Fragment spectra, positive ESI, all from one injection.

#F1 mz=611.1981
85.0276,13 C4H5O2+ / 129.0558,13 / 153.0177,11 C7H5O4+ / 177.0545,43 C10H9O3+ / 301.0708,17 C16H13O6+ / 303.0848,100 C16H15O6+ / 304.0885,25 / 327.1588,10 / 449.1443,16 C22H25O10+ / 465.1394,11 C22H25O11+
Assignment: [M+H]+ of C28H34O15. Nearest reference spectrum Hesperidin, COc1ccc(C2CC(=O)c3c(O)cc(OC4OC(COC5OC(C)C(O)C(O)C5O)C(O)C(O)C4O)cc3O2)cc1O; the fit is partial, so an isomer is as likely. Ambiguous: Neohesperidin (COc1ccc(C2CC(=O)c3c(O)cc(OC4OC(CO)C(O)C(O)C4OC4OC(C)C(O)C(O)C4O)cc3O2)cc1O) fits too. Retention 2.8 min.

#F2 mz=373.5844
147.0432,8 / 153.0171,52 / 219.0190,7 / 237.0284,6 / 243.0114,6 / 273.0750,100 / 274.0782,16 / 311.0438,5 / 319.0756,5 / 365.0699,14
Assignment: No annotation. Retention 3.1 min.

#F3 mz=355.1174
137.0588,32 C8H9O2+ / 201.0525,41 C12H9O3+ / 234.0656,24 / 262.0591,23 / 285.0625,23 / 295.0960,24 C18H15O4+ (loss of C2H4O2) / 305.0748,45 / 306.1008,21 / 307.0968,23 C19H15O4+ (loss of CH4O2) / 337.1039,100 C20H17O5+ (loss of H2O)
Assignment: The ion is C20H19O6+. Confidence 0.95. Retention 3.7 min.

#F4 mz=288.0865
184.0395,6 C11H6NO2+ / 199.0597,3 / 216.0646,4 C12H10NO3+ (loss of C3H4O2) / 240.9127,3 / 245.0665,8 / 266.9508,4 / 273.0634,79 / 274.0631,8 / 275.0677,3 / 288.0870,100 C15H14NO5+ precursor
Assignment: Likely formula C15H13NO5 ([M+H]+, ion C15H14NO5+). Confidence 0.95. Retention 4.2 min.

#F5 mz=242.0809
159.0451,1 / 172.0761,2 C11H10NO+ (loss of C3H2O2) / 189.0580,3 / 200.0723,5 / 214.0838,1 C13H12NO2+ (loss of CO) / 215.0688,2 C13H11O3+ (loss of HCN) / 225.0830,1 / 227.0586,10 / 228.0643,1 / 242.0806,100 C14H12NO3+ precursor
Assignment: The ion is C14H12NO3+. Confidence 0.92. Retention 4.3 min.

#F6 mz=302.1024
198.0546,2 C12H8NO2+ / 213.0771,3 / 241.0722,15 / 242.0761,2 / 259.0959,2 / 269.0678,9 / 270.0741,2 / 287.0795,22 / 288.0805,4 / 302.1022,100 C16H16NO5+ precursor
Assignment: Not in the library, but it fragments like 2-hydroxy-1,3-dimethoxy-10-methylacridin-9-one (COc1cc2c(c(OC)c1O)c(=O)c1ccccc1n2C) offset by +15.9949 = +O. (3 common, 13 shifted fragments) Likely C16H15NO5, observed as [M+H]+. The formula is firmer than the structure. Retention 4.4 min.

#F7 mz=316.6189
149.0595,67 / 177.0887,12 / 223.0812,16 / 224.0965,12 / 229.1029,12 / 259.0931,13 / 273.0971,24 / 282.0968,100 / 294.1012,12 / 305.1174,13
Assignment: No annotation. Retention 4.9 min.

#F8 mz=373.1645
107.0842,6 C8H11+ / 131.0500,5 C9H7O+ / 135.1140,10 / 147.0389,8 / 153.1273,35 C10H17O+ / 203.0329,100 C11H7O4+ / 204.0347,11 / 290.9894,5 / 354.2559,5 / 355.1485,7
Assignment: Likely formula C21H24O6 ([M+H]+, ion C21H25O6+). Confidence 0.99. Retention 5.0 min.
Ranked candidates for C21H24O6 [M+H]+: 6',7'-Dihydroxybergamottin, CC(=CCOc1c2ccoc2cc2oc(=O)ccc12)CCC(O)C(C)(C)O (0.46) | CC(=CCOc1cc(=O)oc2cc3occc3cc12)CCC(O)C(C)(C)O (0.10) | CC(=CCOc1c2occc2cc2ccc(=O)oc12)CCC(O)C(C)(C)O (0.05) | not listed (0.39)

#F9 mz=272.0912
186.0543,3 C11H8NO2+ (loss of C4H6O2) / 198.0564,1 / 201.0756,2 / 211.0590,1 / 214.0477,5 C12H8NO3+ (loss of C3H6O) / 228.0671,1 / 229.0732,6 / 257.0676,24 / 258.0699,2 / 272.0908,100 C15H14NO4+ precursor
Assignment: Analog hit: Iso-gamma-fagarine | COc1cccc2c(=O)c3ccoc3n(C)c12 | [M+H]+ | delta +42.0106 | +C2H2O. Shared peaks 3, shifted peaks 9. That gives C15H13NO4 ([M+H]+). The formula is firmer than the structure. Retention 5.0 min.

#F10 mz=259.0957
161.0638,4 / 177.0525,5 C10H9O3+ (loss of C5H6O) / 189.0533,8 C11H9O3+ (loss of C4H6O) / 205.0462,6 / 217.0496,7 C12H9O4+ (loss of C3H6) / 227.0709,13 C14H11O3+ (loss of CH4O) / 229.0499,34 C13H9O4+ (loss of C2H6) / 234.9461,5 / 244.0678,6 / 259.0941,100 C15H15O4+ precursor
Assignment: The ion is C15H15O4+. Confidence 0.99. Retention 5.0 min.
Ranked candidates for C15H14O4 [M+H]+: 5-Methoxyseselin, COc1cc2c(c3oc(=O)ccc13)C=CC(C)(C)O2 (0.11) | Luvangetin, COc1c2c(cc3ccc(=O)oc13)C=CC(C)(C)O2 (0.04) | not listed (0.85)

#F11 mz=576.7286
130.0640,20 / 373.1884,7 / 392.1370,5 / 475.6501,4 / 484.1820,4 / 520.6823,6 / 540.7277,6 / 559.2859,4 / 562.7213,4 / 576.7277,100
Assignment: Unknown. Retention 5.3 min.

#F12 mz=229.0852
131.0503,4 / 159.0424,4 C10H7O2+ (loss of C4H6O) / 175.0395,18 C10H7O3+ (loss of C4H6) / 187.0409,2 / 187.0761,4 C12H11O2+ (loss of C2H2O) / 201.0544,2 C12H9O3+ (loss of C2H4) / 208.0657,3 / 211.0743,3 C14H11O2+ (loss of H2O) / 213.0566,3 / 229.0862,100 C14H13O3+ precursor
Assignment: Likely formula C14H12O3 ([M+H]+, ion C14H13O3+). Confidence 0.92. Retention 5.4 min.
Ranked candidates for C14H12O3 [M+H]+: Seselin, CC1(C)C=Cc2c(ccc3ccc(=O)oc23)O1 (0.18) | Xanthyletin, CC1(C)C=Cc2cc3ccc(=O)oc3cc2O1 (0.11) | not listed (0.71)

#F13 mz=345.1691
93.0676,4 / 107.0843,10 C8H11+ / 133.0291,5 C8H5O2+ / 135.1167,26 C10H15+ / 136.1218,3 / 178.0266,10 / 193.0493,100 C10H9O4+ / 194.0524,7 / 205.0506,5 C11H9O4+ / 229.0448,3
Assignment: The ion is C20H25O5+. Confidence 1.00. Retention 5.7 min.
Ranked candidates for C20H24O5 [M+H]+: COc1cc2ccc(=O)oc2cc1OCC=C(C)CCC=C(C)CO (0.10) | C=C(C)C(O)CCC(C)=CCOc1cc2oc(=O)ccc2cc1OC (0.07) | not listed (0.83)

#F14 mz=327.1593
93.0689,43 C7H9+ / 107.0853,21 C8H11+ / 135.1164,100 C10H15+ / 193.0489,73 C10H9O4+ / 205.0474,33 C11H9O4+ / 227.0708,24 C14H11O3+ / 271.0990,32 / 285.1176,21 / 297.1132,34 C18H17O4+ (loss of C2H6) / 327.1575,88 C20H23O4+ precursor
Assignment: The ion is C20H23O4+. Confidence 0.92. Retention 5.7 min.

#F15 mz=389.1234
169.0124,3 C7H5O5+ / 197.0079,2 C8H5O6+ / 331.0782,3 C17H15O7+ (loss of C3H6O) / 341.0620,5 C18H13O7+ (loss of C2H8O) / 344.0610,3 / 359.0764,21 C18H15O8+ (loss of C2H6) / 360.0793,6 / 373.0943,2 / 374.0965,5 / 389.1227,100 C20H21O8+ precursor
Assignment: [M+H]+ of C20H20O8. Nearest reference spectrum 5-Demethylnobiletin, COc1ccc(-c2cc(=O)c3c(O)c(OC)c(OC)c(OC)c3o2)cc1OC; the fit is partial, so an isomer is as likely. Retention 6.0 min.

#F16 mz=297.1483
93.0692,31 C7H9+ / 107.0858,35 C8H11+ / 135.1161,91 C10H15+ / 163.0390,100 C9H7O3+ / 175.0379,45 C10H7O3+ / 189.0567,21 / 199.0371,16 C12H7O3+ (loss of C7H14) / 213.0538,28 C13H9O3+ (loss of C6H12) / 280.2607,23 / 297.1485,40 C19H21O3+ precursor
Assignment: The ion is C19H21O3+. Confidence 1.00. Retention 6.1 min.

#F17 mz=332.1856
93.0693,7 C7H9+ / 107.0848,7 C8H11+ / 135.1162,34 C10H15+ / 136.1208,6 / 153.1254,24 C10H17O+ / 163.0382,100 C9H7O3+ / 175.0382,5 C10H7O3+ / 209.0319,8 / 213.0544,5 / 297.1526,16
Assignment: Likely formula C19H22O4 ([M+NH4]+, ion C19H26NO4+). Confidence 0.96. Retention 6.2 min.
Ranked candidates for C19H22O4 [M+NH4]+: CC(=CCOc1ccc2ccc(=O)oc2c1)CCC1OC1(C)C (0.10) | C=C(C)C(O)CCC(C)=CCOc1ccc2ccc(=O)oc2c1 (0.03) | not listed (0.87)

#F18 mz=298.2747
107.8923,11 / 144.8359,14 / 175.0384,12 / 193.1620,12 / 231.0987,11 / 241.0823,12 / 250.9358,14 / 275.0356,11 / 280.2623,100 C18H34NO+ (loss of H2O) / 281.2476,12 C18H33O2+ (loss of NH3)
Assignment: The ion is C18H36NO2+. Confidence 0.99. Retention 6.3 min.

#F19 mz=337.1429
107.0846,27 C8H11+ / 121.1001,9 C9H13+ / 135.1157,39 C10H15+ / 136.1224,6 / 203.0347,38 C11H7O4+ / 215.0329,100 C12H7O4+ / 216.0375,6 / 257.0795,11 C15H13O4+ (loss of C6H8) / 281.0780,8 C17H13O4+ (loss of C4H8) / 337.1425,77 C21H21O4+ precursor
Assignment: The ion is C21H21O4+. Confidence 1.00. Retention 6.7 min.

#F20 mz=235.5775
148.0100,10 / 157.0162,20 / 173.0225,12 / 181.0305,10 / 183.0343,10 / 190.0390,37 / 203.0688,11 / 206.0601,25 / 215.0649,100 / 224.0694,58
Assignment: Unknown. Retention 6.7 min.

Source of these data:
Species: Citrus sinensis
MS platform: maXis 4G
Preparation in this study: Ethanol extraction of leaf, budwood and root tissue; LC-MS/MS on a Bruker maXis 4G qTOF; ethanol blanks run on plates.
Sample metadata: disease rating: 4; strain: Ruby Red scion; genotype: rootstock 897 (Cleo x Flying Dragon Trifoliate); setting: orchard grove; material: Budwood; health: Sick; extract: ethanol
Project: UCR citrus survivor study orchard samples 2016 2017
